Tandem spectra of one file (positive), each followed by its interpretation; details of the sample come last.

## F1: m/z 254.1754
54.051 = 2; 55.055 = 3 C4H7+; 56.050 = 7 C3H6N+; 60.045 = 6 C2H6NO+; 69.071 = 5 C5H9+; 70.066 = 19 C4H8N+; 72.081 = 19 C4H10N+; 74.061 = 5 C3H8NO+; 84.045 = 6 C4H6NO+; 84.082 = 29 C5H10N+; 86.097 = 20 C5H12N+; 88.040 = 3 C3H6NO2+; 110.072 = 10; 113.964 = 9; 115.087 = 3; 120.081 = 18 C8H10N+; 121.085 = 14; 122.097 = 4 C8H12N+; 129.103 = 12; 136.076 = 6 C8H10NO+; 137.080 = 6; 156.077 = 4; 192.174 = 5; 194.155 = 9 C12H20NO+ (C2H4O2 lost); 195.078 = 4; 195.113 = 12; 236.091 = 3; 236.165 = 9 C14H22NO2+ (H2O lost); 254.177 = 100 C14H24NO3+ (precursor)
Assignment: Ion formula C14H24NO3+; adduct and structure open. Estimated probability 0.92. It comes off at 29 s.

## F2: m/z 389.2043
60.045 = 5 C2H6NO+; 60.057 = 4; 70.066 = 84 C4H8N+; 72.082 = 21 C4H10N+; 74.061 = 8 C3H8NO+; 84.045 = 15 C4H6NO+; 84.082 = 46 C5H10N+; 86.097 = 57 C5H12N+; 90.056 = 5 C3H8NO2+; 102.055 = 17 C4H8NO2+; 110.072 = 5 C5H8N3+; 118.087 = 15 C5H12NO2+; 129.066 = 6 C5H9N2O2+; 129.103 = 93 C6H13N2O+; 130.087 = 7 C6H12NO2+; 143.118 = 7 C7H15N2O+; 147.077 = 10 C5H11N2O3+; 147.113 = 10 C6H15N2O2+; 155.082 = 8 C7H11N2O2+; 157.134 = 6 C8H17N2O+; 159.078 = 6 C6H11N2O3+; 173.093 = 15 C7H13N2O3+; 175.120 = 5 C6H15N4O2+; 187.072 = 4 C7H11N2O4+; 189.125 = 11 C8H17N2O3+; 201.088 = 14 C8H13N2O4+; 201.124 = 5 C9H17N2O3+; 213.161 = 4 C11H21N2O2+; 215.140 = 100 C10H19N2O3+; 222.125 = 9 C11H16N3O2+; 229.119 = 9 C10H17N2O4+; 240.134 = 22 C11H18N3O3+; 243.135 = 5 C11H19N2O4+; 258.146 = 11 C11H20N3O4+; 300.155 = 4; 371.232 = 16
Assignment: Ion C16H29N4O7+, likely [M+H]+ of C16H28N4O7; structure open. Estimated probability 0.95. It comes off at 32 s.

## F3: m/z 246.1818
56.050 = 2; 58.066 = 2; 70.066 = 10 C4H8N+; 72.082 = 37 C4H10N+; 83.061 = 4; 84.045 = 6 C4H6NO+; 84.082 = 100 C5H10N+; 86.097 = 21 C5H12N+; 101.108 = 4; 112.076 = 2; 112.113 = 8 C7H14N+; 118.087 = 4 C5H12NO2+; 129.103 = 32 C6H13N2O+; 129.139 = 6 C7H17N2+; 130.050 = 3; 130.087 = 10 C6H12NO2+; 133.061 = 7 C4H9N2O3+; 146.166 = 4 C7H20N3+; 147.077 = 8 C5H11N2O3+ (C6H13N lost); 147.113 = 21 C6H15N2O2+ (C5H9NO lost); 154.087 = 3; 157.098 = 2; 158.082 = 8 C7H12NO3+ (C4H12N2 lost); 168.139 = 2; 172.097 = 5 C8H14NO3+ (C3H10N2 lost); 174.032 = 3; 175.108 = 3; 175.121 = 2; 183.113 = 8 C9H15N2O2+ (C2H9NO lost); 192.042 = 4; 218.022 = 4; 222.971 = 3; 228.136 = 7; 229.118 = 4; 229.155 = 30 C11H21N2O3+ (NH3 lost); 246.183 = 54 C11H24N3O3+ (precursor)
Assignment: Ion C11H24N3O3+, likely [M+H]+ of C11H23N3O3; structure open. Estimated probability 0.96. It comes off at 21 s.
Structure candidates for C11H23N3O3 [M+H]+, most likely first: 45% N8-succinylspermidine, NCCCNCCCCNC(=O)CCC(=O)O; 55% none of these

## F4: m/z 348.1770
56.050 = 11 C3H6N+; 60.045 = 8 C2H6NO+; 70.066 = 22 C4H8N+; 72.082 = 62 C4H10N+; 74.061 = 32 C3H8NO+; 84.045 = 30 C4H6NO+; 84.082 = 51 C5H10N+; 85.085 = 9; 86.097 = 100 C5H12N+; 88.040 = 8 C3H6NO2+; 101.071 = 11 C4H9N2O+; 102.055 = 22 C4H8NO2+; 106.050 = 17 C3H8NO3+; 110.072 = 17 C5H8N3+; 118.087 = 49 C5H12NO2+; 120.066 = 7 C4H10NO3+; 120.081 = 47 C8H10N+; 129.103 = 55 C6H13N2O+; 130.106 = 13; 136.076 = 13 C8H10NO+; 140.071 = 46 C7H10NO2+; 168.066 = 13 C8H10NO3+; 173.129 = 52 C8H17N2O2+; 183.113 = 18 C9H15N2O2+; 185.093 = 22 C8H13N2O3+; 187.145 = 22 C9H19N2O2+; 191.118 = 15 C11H15N2O+; 197.128 = 8; 201.124 = 39 C9H17N2O3+; 203.103 = 59 C8H15N2O4+; 215.140 = 25 C10H19N2O3+; 217.082 = 8 C8H13N2O5+; 219.134 = 7 C9H19N2O4+; 229.119 = 16 C10H17N2O4+; 231.098 = 33 C9H15N2O5+; 235.094 = 7 C8H15N2O6+
Assignment: Ion C14H26N3O7+, likely [M+H]+ of C14H25N3O7; structure open. Estimated probability 0.97. It comes off at 29 s.
Structure candidates for C14H25N3O7 [M+H]+, most likely first: 14% Leu-Ser-Glu, CC(C)CC(N)C(=O)NC(CO)C(=O)NC(CCC(=O)O)C(=O)O; 86% none of these

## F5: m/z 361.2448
56.050 = 4; 70.066 = 8 C4H8N+; 72.082 = 23 C4H10N+; 74.061 = 5 C3H8NO+; 84.045 = 14 C4H6NO+; 84.082 = 78 C5H10N+; 86.097 = 17 C5H12N+; 87.056 = 5 C3H7N2O+; 88.040 = 5 C3H6NO2+; 101.108 = 7 C5H13N2+; 102.055 = 9 C4H8NO2+; 110.072 = 4 C5H8N3+; 118.087 = 6 C5H12NO2+; 129.103 = 100 C6H13N2O+; 130.086 = 4; 133.061 = 10 C4H9N2O3+; 143.118 = 5 C7H15N2O+; 147.077 = 4 C5H11N2O3+; 147.113 = 6 C6H15N2O2+; 181.061 = 5 C8H9N2O3+; 183.114 = 4; 187.145 = 4 C9H19N2O2+; 199.072 = 6; 201.124 = 8 C9H17N2O3+; 215.140 = 4; 216.098 = 7 C8H14N3O4+; 226.082 = 7; 229.119 = 6 C10H17N2O4+; 230.150 = 6 C10H20N3O3+; 233.150 = 4 C10H21N2O4+; 244.092 = 10; 248.162 = 4; 263.103 = 4; 280.129 = 5; 343.235 = 5 C16H31N4O4+ (H2O lost); 361.248 = 32 C16H33N4O5+ (precursor)
Assignment: Ion C16H33N4O5+, likely [M+H]+ of C16H32N4O5; structure open. Estimated probability 0.97. It comes off at 24 s.

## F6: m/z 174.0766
55.055 = 2; 70.066 = 1; 82.066 = 14 C5H8N+ (C2H4O4 lost); 100.076 = 1; 128.071 = 100 C6H10NO2+ (CH2O2 lost); 174.076 = 26 C7H12NO4+ (precursor)
Assignment: Ion C7H12NO4+, likely [M+H]+ of C7H11NO4; structure open. Estimated probability 0.85. It comes off at 21 s.

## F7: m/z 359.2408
60.057 = 9; 70.066 = 64 C4H8N+; 72.082 = 13 C4H10N+; 81.034 = 5 C5H5O+; 84.045 = 4 C4H6NO+; 84.082 = 21 C5H10N+; 86.097 = 19 C5H12N+; 88.076 = 4 C4H10NO+; 112.087 = 19 C5H10N3+; 115.087 = 4 C5H11N2O+; 129.103 = 15 C6H13N2O+; 130.086 = 3 C6H12NO2+; 140.082 = 6 C6H10N3O+; 141.103 = 6 C7H13N2O+; 147.076 = 3 C5H11N2O3+; 147.114 = 3 C6H15N2O2+; 157.108 = 10 C6H13N4O+; 168.113 = 3 C8H14N3O+; 175.120 = 3 C6H15N4O2+; 183.125 = 11 C8H15N4O+; 183.149 = 4 C10H19N2O+; 187.108 = 4 C8H15N2O3+; 210.160 = 3 C11H20N3O+; 211.119 = 4 C9H15N4O2+; 215.009 = 3; 225.172 = 12 C11H21N4O+; 229.131 = 7 C9H17N4O3+; 242.197 = 3; 246.157 = 16 C9H20N5O3+; 253.167 = 4 C12H21N4O2+; 270.192 = 3 C12H24N5O2+ (C3H7NO2 lost); 271.177 = 4 C12H23N4O3+ (C3H8N2O lost); 288.204 = 6 C12H26N5O3+ (C3H5NO lost); 300.138 = 3; 342.215 = 12 C15H28N5O4+ (NH3 lost); 359.241 = 100 C15H31N6O4+ (precursor)
Assignment: Ion C15H31N6O4+, likely [M+H]+ of C15H30N6O4; structure open. Estimated probability 0.96. It comes off at 25 s.
Structure candidates for C15H30N6O4 [M+H]+, most likely first: 16% Arg-Leu-Ala, CC(C)CC(NC(=O)C(N)CCCN=C(N)N)C(=O)NC(C)C(=O)O; 9% Arg-Ile-Ala, CCC(C)C(NC(=O)C(N)CCCN=C(N)N)C(=O)NC(C)C(=O)O; 75% none of these

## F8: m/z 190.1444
60.082 = 9 C3H10N+; 67.055 = 1 C5H7+; 84.960 = 1; 85.065 = 11 C5H9O+; 144.138 = 15 C8H18NO+ (CH2O2 lost); 190.144 = 100 C9H20NO3+ (precursor)
Assignment: Ion formula C9H20NO3+; adduct and structure open. Estimated probability 1.00. It comes off at 19 s.

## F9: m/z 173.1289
56.050 = 3; 60.045 = 42 C2H6NO+; 69.071 = 12 C5H9+; 70.030 = 6 C3H4NO+; 70.066 = 20 C4H8N+; 72.045 = 2; 72.082 = 6 C4H10N+; 74.061 = 8 C3H8NO+ (C5H9NO lost); 82.066 = 3; 83.061 = 2; 84.045 = 4; 84.082 = 6 C5H10N+ (C3H7NO2 lost); 85.040 = 2; 86.097 = 100 C5H12N+ (C3H5NO2 lost); 87.056 = 58 C3H7N2O+ (C5H10O lost); 88.040 = 3; 100.076 = 8 C5H10NO+ (C3H7NO lost); 100.113 = 6 C6H14N+ (C2H3NO2 lost); 101.071 = 3; 102.056 = 5 C4H8NO2+ (C4H9N lost); 105.066 = 8 C3H9N2O2+ (C5H8 lost); 110.061 = 5 C6H8NO+ (C2H9NO lost); 110.097 = 9 C7H12N+ (CH5NO2 lost); 112.112 = 3; 114.092 = 15 C6H12NO+ (C2H5NO lost); 116.071 = 5 C5H10NO2+ (C3H7N lost); 127.050 = 2; 127.087 = 2; 128.071 = 4; 128.107 = 70 C7H14NO+ (CH3NO lost); 128.951 = 2; 131.118 = 9 C6H15N2O+ (C2H2O lost); 145.097 = 3; 149.941 = 2; 156.138 = 2; 173.129 = 38 C8H17N2O2+ (precursor)
Assignment: Ion formula C8H17N2O2+; adduct and structure open. Class: Carboxylic acids and derivatives. Estimated probability 1.00. Possibly an in-source product of F4. It comes off at 29 s.

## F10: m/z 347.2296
56.050 = 2; 70.066 = 4 C4H8N+; 72.082 = 12 C4H10N+; 74.061 = 2; 84.045 = 7 C4H6NO+; 84.082 = 72 C5H10N+; 86.097 = 17 C5H12N+; 87.056 = 3; 88.040 = 2; 101.072 = 4 C4H9N2O+; 101.108 = 6 C5H13N2+; 102.056 = 6 C4H8NO2+; 120.066 = 2; 129.103 = 100 C6H13N2O+; 130.050 = 3; 130.087 = 5 C6H12NO2+; 133.061 = 3; 136.062 = 3; 137.066 = 4; 147.077 = 5 C5H11N2O3+; 147.113 = 8 C6H15N2O2+; 155.082 = 3; 173.093 = 4; 173.129 = 7 C8H17N2O2+; 175.120 = 2; 183.113 = 2; 187.144 = 8 C9H19N2O2+; 201.087 = 4 C8H13N2O4+; 216.135 = 6 C9H18N3O3+; 219.135 = 3; 230.079 = 3; 240.134 = 4; 329.145 = 4; 329.182 = 4; 329.218 = 4; 347.230 = 23 C15H31N4O5+ (precursor)
Assignment: Ion C15H31N4O5+, likely [M+H]+ of C15H30N4O5; structure open. Estimated probability 0.93. It comes off at 22 s.
Structure candidates for C15H30N4O5 [M+H]+, most likely first: 49% threonylvalyllysine, CC(C)C(NC(=O)C(N)C(C)O)C(=O)NC(CCCCN)C(=O)O; 51% none of these

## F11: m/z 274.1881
60.045 = 11 C2H6NO+; 60.056 = 20; 70.066 = 88 C4H8N+; 72.081 = 16 C4H10N+; 74.061 = 4 C3H8NO+; 84.045 = 8 C4H6NO+; 84.081 = 30 C5H10N+; 86.097 = 17 C5H12N+; 110.072 = 7 C5H8N3+; 112.088 = 11 C5H10N3+; 113.072 = 3; 115.087 = 6 C5H11N2O+; 116.071 = 5 C5H10NO2+; 120.081 = 3; 121.029 = 6 C7H5O2+; 129.103 = 23 C6H13N2O+; 130.087 = 3; 136.076 = 4 C8H10NO+; 142.098 = 5 C6H12N3O+; 144.102 = 3; 157.097 = 4 C7H13N2O2+; 157.109 = 5 C6H13N4O+; 158.093 = 7 C6H12N3O2+; 159.076 = 5 C6H11N2O3+; 175.119 = 54 C6H15N4O2+ (C5H9NO lost); 185.093 = 3; 187.109 = 4 C8H15N2O3+ (C3H9N3 lost); 203.103 = 5; 214.156 = 5 C10H20N3O2+ (CH4N2O lost); 215.140 = 11 C10H19N2O3+ (CH5N3 lost); 228.099 = 4; 232.997 = 4; 240.136 = 4; 257.161 = 16 C11H21N4O3+ (NH3 lost); 265.237 = 3; 274.188 = 100 C11H24N5O3+ (precursor)
Assignment: Ion C11H24N5O3+, likely [M+H]+ of C11H23N5O3; structure open. Estimated probability 0.95. It comes off at 21 s.
Structure candidates for C11H23N5O3 [M+H]+, most likely first: 6% Arg-Val, CC(C)C(NC(=O)C(N)CCCNC(=N)N)C(=O)O; 4% Valylarginine, CC(C)C(N)C(=O)NC(CCCNC(=N)N)C(=O)O; 90% none of these

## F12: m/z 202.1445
62.061 = 1; 70.066 = 2 C4H8N+; 72.082 = 1; 81.071 = 1 C6H9+; 82.066 = 1; 84.082 = 1 C5H10N+; 84.960 = 1; 96.081 = 1 C6H10N+; 102.092 = 2; 107.086 = 1; 109.065 = 1 C7H9O+ (C3H11NO2 lost); 114.092 = 1; 122.097 = 3; 130.035 = 1; 138.128 = 5 C9H16N+ (CH2O2 + H2O lost); 148.112 = 1 C10H14N+ (3 H2O lost); 149.097 = 1; 166.123 = 30 C10H16NO+ (2 H2O lost); 174.026 = 1; 184.134 = 24 C10H18NO2+ (H2O lost); 191.990 = 1; 202.144 = 100 C10H20NO3+ (precursor)
Assignment: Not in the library, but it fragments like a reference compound (CC(O)CNCCCCCC(=O)O) offset by +12.0000 = +C. That gives C10H19NO3 ([M+H]+). The scaffold is a hypothesis. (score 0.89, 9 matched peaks). It comes off at 19 s.

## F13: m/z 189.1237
69.071 = 4 C5H9+; 72.082 = 4 C4H10N+; 75.056 = 22 C2H7N2O+; 84.081 = 2; 86.097 = 100 C5H12N+; 116.071 = 1; 118.087 = 2; 132.102 = 50 C6H14NO2+ (C2H3NO lost); 143.118 = 70 C7H15N2O+ (CH2O2 lost); 171.113 = 1; 189.124 = 3 C8H17N2O3+ (precursor)
Assignment: Ion C8H17N2O3+, likely [M+H]+ of C8H16N2O3; structure open. Class: Carboxylic acids and derivatives. Estimated probability 0.97. It comes off at 31 s.
Structure candidates for C8H16N2O3 [M+H]+, most likely first: 15% Gly-Ile, CCC(C)C(NC(=O)CN)C(=O)O; 12% Gly-Leu, CC(C)CC(NC(=O)CN)C(=O)O; 73% none of these

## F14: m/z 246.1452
56.050 = 6 C3H6N+; 69.071 = 21 C5H9+; 70.029 = 6 C3H4NO+; 70.066 = 8 C4H8N+; 72.082 = 16 C4H10N+; 74.061 = 5 C3H8NO+; 84.045 = 7 C4H6NO+; 84.082 = 46 C5H10N+; 85.041 = 7 C3H5N2O+; 86.097 = 56 C5H12N+; 87.056 = 42 C3H7N2O+; 96.082 = 5; 98.024 = 17 C4H4NO2+; 110.024 = 17 C5H4NO2+; 113.108 = 6 C6H13N2+; 115.076 = 4; 118.087 = 4; 124.040 = 12 C6H6NO2+; 129.103 = 22 C6H13N2O+; 130.087 = 6; 132.102 = 24 C6H14NO2+; 141.102 = 66 C7H13N2O+; 147.113 = 10; 155.118 = 12 C8H15N2O+ (C2H5NO3 lost); 166.087 = 100 C9H12NO2+ (CH8N2O2 lost); 169.098 = 7 C8H13N2O2+ (C2H7NO2 lost); 183.114 = 14 C9H15N2O2+ (CH5NO2 lost); 187.030 = 4; 187.108 = 51 C8H15N2O3+ (C2H5NO lost); 200.140 = 26 C9H18N3O2+ (CH2O2 lost); 211.107 = 4; 212.092 = 97; 228.135 = 5 C10H18N3O3+ (H2O lost); 229.119 = 42 C10H17N2O4+ (NH3 lost); 229.154 = 8; 246.146 = 6 C10H20N3O4+ (precursor)
Assignment: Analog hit: aspartylleucine | CC(C)CC(NC(=O)C(N)CC(=O)O)C(=O)O | [M+H]+ | delta -0.9840 | +HN -O. So [M+H]+ of C10H19N3O4. Treat the relationship as a lead only. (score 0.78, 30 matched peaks). It comes off at 30 s.

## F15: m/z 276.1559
56.050 = 8 C3H6N+; 60.045 = 16 C2H6NO+; 70.066 = 28 C4H8N+; 72.082 = 50 C4H10N+; 74.061 = 9 C3H8NO+; 84.045 = 30 C4H6NO+; 84.082 = 100 C5H10N+; 86.061 = 11 C4H8NO+; 86.097 = 33 C5H12N+; 87.056 = 7 C3H7N2O+; 88.040 = 8 C3H6NO2+; 101.108 = 6 C5H13N2+; 102.056 = 13 C4H8NO2+; 110.072 = 13 C5H8N3+; 113.072 = 8 C5H9N2O+; 118.087 = 21 C5H12NO2+; 120.081 = 33 C8H10N+; 126.055 = 19 C6H8NO2+; 129.103 = 99 C6H13N2O+; 130.087 = 26 C6H12NO2+; 130.106 = 6; 131.082 = 51 C5H11N2O2+; 132.102 = 6 C6H14NO2+; 136.076 = 8 C8H10NO+; 138.055 = 43 C7H8NO2+; 143.118 = 9 C7H15N2O+; 144.066 = 13 C6H10NO3+; 147.113 = 13 C6H15N2O2+; 159.077 = 39 C6H11N2O3+; 159.113 = 31 C7H15N2O2+; 168.065 = 6 C8H10NO3+; 187.107 = 7; 222.125 = 8 C11H16N3O2+ (3 H2O lost); 230.139 = 12; 240.134 = 11 C11H18N3O3+ (2 H2O lost); 258.146 = 46 C11H20N3O4+ (H2O lost)
Assignment: Ion C11H22N3O5+, likely [M+H]+ of C11H21N3O5; structure open. Estimated probability 0.95. It comes off at 24 s.

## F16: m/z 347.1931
56.050 = 7 C3H6N+; 60.045 = 7 C2H6NO+; 70.066 = 19 C4H8N+; 72.082 = 18 C4H10N+; 74.061 = 19 C3H8NO+; 84.045 = 16 C4H6NO+; 84.082 = 58 C5H10N+; 86.097 = 100 C5H12N+; 87.056 = 8 C3H7N2O+; 88.040 = 6 C3H6NO2+; 101.108 = 5 C5H13N2+; 102.056 = 8 C4H8NO2+; 110.072 = 7 C5H8N3+; 120.066 = 5 C4H10NO3+; 120.081 = 6 C8H10N+; 129.103 = 88 C6H13N2O+; 130.051 = 7 C5H8NO3+; 136.076 = 6 C8H10NO+; 138.092 = 5 C8H12NO+; 140.071 = 4 C7H10NO2+; 141.103 = 7 C7H13N2O+; 147.077 = 5 C5H11N2O3+; 155.118 = 22 C8H15N2O+; 159.077 = 6 C6H11N2O3+; 166.086 = 5 C9H12NO2+; 173.093 = 6 C7H13N2O3+; 175.120 = 5 C6H15N4O2+; 183.113 = 22 C9H15N2O2+; 189.124 = 5 C8H17N2O3+; 200.140 = 83 C9H18N3O2+; 201.123 = 7 C9H17N2O3+; 216.136 = 7 C9H18N3O3+; 219.133 = 4; 228.135 = 16 C10H18N3O3+; 240.135 = 7 C11H18N3O3+; 329.183 = 9 C14H25N4O5+ (H2O lost)
Assignment: Ion C14H27N4O6+, likely [M+H]+ of C14H26N4O6; structure open. Estimated probability 0.95. It comes off at 30 s.

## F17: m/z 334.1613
56.050 = 13 C3H6N+; 60.045 = 28 C2H6NO+; 70.066 = 27 C4H8N+; 72.082 = 52 C4H10N+; 74.061 = 35 C3H8NO+; 84.045 = 20 C4H6NO+; 84.082 = 46 C5H10N+; 86.097 = 100 C5H12N+; 87.056 = 16 C3H7N2O+; 88.040 = 12 C3H6NO2+; 101.072 = 18 C4H9N2O+; 102.056 = 9 C4H8NO2+; 104.054 = 9; 110.072 = 17 C5H8N3+; 118.087 = 29 C5H12NO2+; 120.081 = 15 C8H10N+; 126.055 = 22 C6H8NO2+; 129.066 = 7 C5H9N2O2+; 129.102 = 29 C6H13N2O+; 136.076 = 15 C8H10NO+; 142.123 = 12 C8H16NO+; 144.066 = 23 C6H10NO3+; 154.050 = 15 C7H8NO3+; 159.113 = 10 C7H15N2O2+; 171.077 = 28 C7H11N2O3+; 173.129 = 69 C8H17N2O2+; 183.113 = 11 C9H15N2O2+; 185.093 = 13 C8H13N2O3+; 187.109 = 8 C8H15N2O3+; 187.145 = 100 C9H19N2O2+; 189.087 = 59 C7H13N2O4+; 199.073 = 10 C8H11N2O4+; 201.123 = 33 C9H17N2O3+; 203.103 = 16 C8H15N2O4+; 215.140 = 22 C10H19N2O3+; 217.082 = 33 C8H13N2O5+
Assignment: Ion C13H24N3O7+, likely [M+H]+ of C13H23N3O7; structure open. Estimated probability 0.97. It comes off at 29 s.

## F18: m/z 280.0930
70.066 = 3; 72.081 = 2; 80.948 = 1; 82.946 = 2; 84.045 = 1; 84.081 = 4; 86.097 = 19 C5H12N+; 96.922 = 7; 98.919 = 4; 104.108 = 78 C5H14NO+ choline; 112.896 = 15; 122.924 = 1; 129.102 = 2; 146.982 = 1; 221.019 = 100 C5H11NaO6P+ (*CCOP(=O)([O-])OCC(O)CO); 252.017 = 1; 280.093 = 38 C8H20NNaO6P+ (precursor)
Assignment: C8H20NO6P, seen as [M+Na]+; assigned to Glycero-3-phosphocholine, C[N+](C)(C)CCOP(=O)([O-])OCC(O)CO. Estimated probability 0.96. It comes off at 17 s.
Structure candidates for C8H20NO6P [M+Na]+, most likely first: 96% Glycero-3-phosphocholine, C[N+](C)(C)CCOP(=O)([O-])OCC(O)CO; 4% none of these

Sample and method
Source: Homo sapiens
Instrument: Q Exactive
Study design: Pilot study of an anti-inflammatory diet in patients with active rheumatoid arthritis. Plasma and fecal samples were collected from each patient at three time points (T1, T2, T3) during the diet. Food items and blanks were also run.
This injection: time: visit T3; material: feces; treatment: anti-inflammatory diet; extract: methanol-water (1:1); clinical group: rheumatoid arthritis; method: C18 reverse phase, ESI positive, Q Exactive
Title: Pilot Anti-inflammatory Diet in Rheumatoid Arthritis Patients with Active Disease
Tags: rheumatoid arthritis, diet
